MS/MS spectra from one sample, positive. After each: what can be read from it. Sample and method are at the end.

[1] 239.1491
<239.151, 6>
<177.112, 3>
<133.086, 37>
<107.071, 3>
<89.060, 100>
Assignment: The ion is C10H23O6+. Likely class: Organooxygen compounds. May be an in-source fragment. (p = 1.00). Retention time: 0.9 min.
Fragment ions: 239.151: C10H23O6+ precursor; 133.086: C6H13O3+; 89.060: C4H9O2+

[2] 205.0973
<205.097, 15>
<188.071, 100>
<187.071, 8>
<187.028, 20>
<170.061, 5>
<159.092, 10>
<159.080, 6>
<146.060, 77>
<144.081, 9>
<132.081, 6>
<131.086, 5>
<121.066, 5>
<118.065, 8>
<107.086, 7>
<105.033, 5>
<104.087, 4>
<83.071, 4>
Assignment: [M+H]+ of Tryptophan (C11H12N2O2); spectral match. c1ccc2[nH]cc(CC(N)C(=O)O)c2c1 Ambiguous: O=C(O)CNCc1c[nH]c2ccccc12 fits too. Belongs to Indoles and derivatives. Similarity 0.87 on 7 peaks. Retention time: 0.8 min.
Fragment ions: 205.097: C11H13N2O2+ precursor; 188.071: C11H10NO2+ loss of NH3; 159.092: C10H11N2+ loss of CH2O2; 146.060: C9H8NO+ loss of C2H5NO; 144.081: C10H10N+ loss of CH3NO2; 132.081: C9H10N+ loss of C2H3NO2; 118.065: C8H8N+ loss of C3H5NO2

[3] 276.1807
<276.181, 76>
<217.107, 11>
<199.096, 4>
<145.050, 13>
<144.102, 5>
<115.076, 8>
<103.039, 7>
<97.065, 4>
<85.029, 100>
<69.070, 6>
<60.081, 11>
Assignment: Lipid: CAR 6:0;O (C13H25NO5, [M+H]+). Retention time: 0.9 min.
Fragment ions: 276.181: C13H26NO5+ precursor; 217.107: C10H17O5+ loss of C3H9N; 145.050: C6H9O4+; 144.102: C7H14NO2+; 115.076: C6H11O2+; 103.039: C4H7O3+; 85.029: C4H5O2+; 69.070: C5H9+; 60.081: C3H10N+

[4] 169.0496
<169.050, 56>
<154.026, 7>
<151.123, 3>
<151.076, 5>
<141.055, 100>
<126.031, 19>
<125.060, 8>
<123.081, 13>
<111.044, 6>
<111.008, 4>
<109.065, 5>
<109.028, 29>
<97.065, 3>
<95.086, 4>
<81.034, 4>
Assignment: Likely formula C8H8O4 ([M+H]+, ion C8H9O4+). (p = 0.83). Retention time: 1.1 min.
Fragment ions: 169.050: C8H9O4+ precursor; 141.055: C7H9O3+ loss of CO; 126.031: C6H6O3+•; 125.060: C7H9O2+ loss of CO2; 111.044: C6H7O2+ loss of C2H2O2; 109.028: C6H5O2+ loss of C2H4O2; 81.034: C5H5O+ loss of C3H4O3
Ranked candidates for C8H8O4 [M+H]+: 2,6-Dimethoxyquinone, COC1=CC(=O)C=C(OC)C1=O: 30%; 2,5-Dimethoxy-1,4-benzoquinone, COC1=CC(=O)C(OC)=CC1=O: 17%; 4,5-dimethoxycyclohexa-3,5-diene-1,2-dione, COC1=CC(=O)C(=O)C=C1OC: 9%; 3,5-dimethoxycyclohexa-3,5-diene-1,2-dione, COC1=CC(=O)C(=O)C(OC)=C1: 5%; none of these: 39%

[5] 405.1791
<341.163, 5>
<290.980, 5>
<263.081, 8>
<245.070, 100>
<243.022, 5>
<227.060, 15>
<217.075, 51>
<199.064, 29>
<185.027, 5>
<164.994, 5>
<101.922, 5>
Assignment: Not annotated. Retention time: 0.8 min.

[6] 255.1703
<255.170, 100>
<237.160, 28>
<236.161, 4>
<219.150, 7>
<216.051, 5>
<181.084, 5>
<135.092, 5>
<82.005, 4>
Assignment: Ion formula probably C13H23N2O3+. (p = 0.71). Retention time: 1.1 min.
Fragment ions: 255.170: C13H23N2O3+ precursor; 237.160: C13H21N2O2+ loss of H2O; 219.150: C13H19N2O+ loss of 2 H2O; 135.092: C8H11N2+; 82.005: C4H2O2+•

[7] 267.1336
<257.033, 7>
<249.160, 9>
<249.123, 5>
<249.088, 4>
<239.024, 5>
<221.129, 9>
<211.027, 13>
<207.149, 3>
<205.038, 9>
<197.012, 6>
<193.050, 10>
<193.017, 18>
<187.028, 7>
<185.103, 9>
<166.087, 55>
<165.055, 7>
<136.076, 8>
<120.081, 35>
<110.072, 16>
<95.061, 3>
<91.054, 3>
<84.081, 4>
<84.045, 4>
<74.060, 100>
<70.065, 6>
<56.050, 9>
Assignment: Formula C13H18N2O4, ion [M+H]+. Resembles H-Thr-Phe-OH (CC(O)C(N)C(=O)NC(Cc1ccccc1)C(=O)O) but not peak for peak; possibly an isomer. Class: Carboxylic acids and derivatives. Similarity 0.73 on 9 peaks. Retention time: 0.8 min.
Fragment ions: 249.123: C13H17N2O3+ loss of H2O; 221.129: C12H17N2O2+ loss of CH2O2; 166.087: C9H12NO2+; 136.076: C8H10NO+; 120.081: C8H10N+; 91.054: C7H7+; 84.081: C5H10N+; 84.045: C4H6NO+; 74.060: C3H8NO+; 70.065: C4H8N+; 56.050: C3H6N+

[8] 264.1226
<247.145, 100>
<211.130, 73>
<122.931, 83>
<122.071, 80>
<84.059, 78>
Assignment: Unknown. Retention time: 0.9 min.

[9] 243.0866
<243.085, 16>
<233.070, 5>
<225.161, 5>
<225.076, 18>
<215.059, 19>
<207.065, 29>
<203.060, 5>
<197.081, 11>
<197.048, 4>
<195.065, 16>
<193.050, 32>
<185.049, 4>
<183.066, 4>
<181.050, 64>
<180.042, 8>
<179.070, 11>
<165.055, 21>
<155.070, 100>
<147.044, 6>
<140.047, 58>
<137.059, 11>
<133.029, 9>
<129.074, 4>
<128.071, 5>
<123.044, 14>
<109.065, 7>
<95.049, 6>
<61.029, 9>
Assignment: Likely formula C11H14O6 ([M+H]+, ion C11H15O6+). Likely class: Organooxygen compounds. (p = 0.99). Retention time: 0.9 min.
Fragment ions: 243.085: C11H15O6+ precursor; 225.076: C11H13O5+ loss of H2O; 207.065: C11H11O4+ loss of 2 H2O; 197.081: C10H13O4+ loss of CH2O2; 195.065: C10H11O4+ loss of CH4O2; 193.050: C10H9O4+ loss of CH6O2; 181.050: C9H9O4+ loss of C2H6O2; 179.070: C10H11O3+ loss of CH2O2 + H2O; 165.055: C9H9O3+ loss of C2H6O3; 155.070: C8H11O3+ loss of C3H4O3; 147.044: C9H7O2+ loss of C2H8O4; 140.047: C7H8O3+•; 137.059: C8H9O2+; 133.029: C8H5O2+; 123.044: C7H7O2+; 109.065: C7H9O+; 95.049: C6H7O+; 61.029: C2H5O2+
Ranked candidates for C11H14O6 [M+H]+: 2,3-dihydroxy-1-(4-hydroxy-3,5-dimethoxyphenyl)propan-1-one, COc1cc(C(=O)C(O)CO)cc(OC)c1O: 48%; methyl 2-hydroxy-2-(4-hydroxy-3,5-dimethoxyphenyl)acetate, COC(=O)C(O)c1cc(OC)c(O)c(OC)c1: 4%; none of these: 48%

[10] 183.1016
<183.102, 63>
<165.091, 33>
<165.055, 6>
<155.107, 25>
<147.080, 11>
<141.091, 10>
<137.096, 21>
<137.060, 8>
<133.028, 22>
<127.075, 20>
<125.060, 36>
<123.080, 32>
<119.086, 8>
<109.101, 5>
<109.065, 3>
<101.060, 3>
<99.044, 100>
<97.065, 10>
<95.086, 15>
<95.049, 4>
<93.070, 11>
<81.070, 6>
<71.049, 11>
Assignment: Likely formula C10H14O3 ([M+H]+, ion C10H15O3+). (p = 0.81). Retention time: 1.2 min.
Fragment ions: 183.102: C10H15O3+ precursor; 165.091: C10H13O2+ loss of H2O; 155.107: C9H15O2+ loss of CO; 147.080: C10H11O+ loss of 2 H2O; 141.091: C8H13O2+ loss of C2H2O; 137.096: C9H13O+ loss of CH2O2; 137.060: C8H9O2+ loss of C2H6O; 127.075: C7H11O2+ loss of C3H4O; 125.060: C7H9O2+ loss of C3H6O; 123.080: C8H11O+ loss of C2H4O2; 119.086: C9H11+ loss of CH2O2 + H2O; 109.101: C8H13+ loss of C2H2O3; 99.044: C5H7O2+ loss of C5H8O; 97.065: C6H9O+ loss of C4H6O2; 95.086: C7H11+ loss of C3H4O3; 95.049: C6H7O+ loss of C4H8O2; 93.070: C7H9+ loss of C3H6O3; 81.070: C6H9+; 71.049: C4H7O+

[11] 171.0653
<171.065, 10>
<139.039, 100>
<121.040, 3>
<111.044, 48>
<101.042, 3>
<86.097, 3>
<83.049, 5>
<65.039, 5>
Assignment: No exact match. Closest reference: 2,6-Dimethoxy-4-methylphenol, COc1cc(C)cc(OC)c1O ([M+H]+ 169.0859), shifted by +1.9793 (+O -CH2). 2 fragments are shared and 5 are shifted. That gives C8H10O4 ([M+H]+). The link is tentative. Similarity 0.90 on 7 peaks. Retention time: 0.9 min.
Fragment ions: 171.065: C8H11O4+ precursor; 139.039: C7H7O3+ loss of CH4O; 111.044: C6H7O2+ loss of C2H4O2; 83.049: C5H7O+ loss of C3H4O3; 65.039: C5H5+

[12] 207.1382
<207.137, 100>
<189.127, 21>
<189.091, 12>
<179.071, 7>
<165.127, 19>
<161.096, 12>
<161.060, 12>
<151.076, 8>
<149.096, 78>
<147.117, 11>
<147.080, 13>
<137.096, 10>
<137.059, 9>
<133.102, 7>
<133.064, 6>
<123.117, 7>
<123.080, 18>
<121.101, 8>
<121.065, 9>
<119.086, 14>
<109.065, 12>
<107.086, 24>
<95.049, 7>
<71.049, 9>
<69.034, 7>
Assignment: The ion is C13H19O2+. (p = 1.00). Retention time: 1.2 min.
Fragment ions: 207.137: C13H19O2+ precursor; 189.127: C13H17O+ loss of H2O; 165.127: C11H17O+ loss of C2H2O; 161.096: C11H13O+ loss of C2H6O; 151.076: C9H11O2+ loss of C4H8; 149.096: C10H13O+ loss of C3H6O; 147.117: C11H15+ loss of C2H4O2; 147.080: C10H11O+ loss of C3H8O; 137.096: C9H13O+ loss of C4H6O; 137.059: C8H9O2+ loss of C5H10; 133.102: C10H13+ loss of C3H6O2; 133.064: C9H9O+ loss of C4H10O; 123.117: C9H15+ loss of C4H4O2; 123.080: C8H11O+ loss of C5H8O; 121.101: C9H13+ loss of C4H6O2; 121.065: C8H9O+ loss of C5H10O; 119.086: C9H11+ loss of C4H8O2; 109.065: C7H9O+ loss of C6H10O; 107.086: C8H11+; 95.049: C6H7O+; 71.049: C4H7O+; 69.034: C4H5O+

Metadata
Sample origin: Homo sapiens
MS platform: Q Exactive
Sample metadata: treatment: bacteriophage therapy with antibiotics; method: C18 reverse phase, positive ESI, Q Exactive; extract: methanol-water (4:1); material: saliva swab; time: day 5; clinical group: Staphylococcus aureus device infection
Study: Bacteriophage
